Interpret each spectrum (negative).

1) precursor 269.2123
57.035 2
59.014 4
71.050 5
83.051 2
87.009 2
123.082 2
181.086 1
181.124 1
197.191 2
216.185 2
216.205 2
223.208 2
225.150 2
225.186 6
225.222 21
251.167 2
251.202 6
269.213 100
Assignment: Fragment formulas: 251.202 C16H27O2-, 225.222 C15H29O-, 225.186 C14H25O2-. The ion is C16H29O3-. RT = 5.5 min CE 28.

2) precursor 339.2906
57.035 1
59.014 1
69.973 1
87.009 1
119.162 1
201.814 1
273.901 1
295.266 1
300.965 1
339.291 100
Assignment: The ion is C21H39O3-. RT = 5.5 min CE 28.
Chance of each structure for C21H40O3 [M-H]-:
12% 3,3-dihydroxyhenicos-12-en-2-one, CCCCCCCCC=CCCCCCCCCC(O)(O)C(C)=O
88% other

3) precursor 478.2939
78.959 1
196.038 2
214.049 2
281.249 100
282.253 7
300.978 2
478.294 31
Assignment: Fragments are those of a lysophosphatidylethanolamine. Mass fits LPE 18:1, C23H46NO7P, as [M-H]-. RT = 5.4 min CE 28.

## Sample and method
Organism: Mus musculus
Acquired on: Thermo Q Exactive HF hybrid Orbitrap
Study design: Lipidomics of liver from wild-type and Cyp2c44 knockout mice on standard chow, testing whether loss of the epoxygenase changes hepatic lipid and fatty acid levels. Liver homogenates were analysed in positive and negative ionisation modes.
Medium: standard chow diet
Material: liver
Dataset: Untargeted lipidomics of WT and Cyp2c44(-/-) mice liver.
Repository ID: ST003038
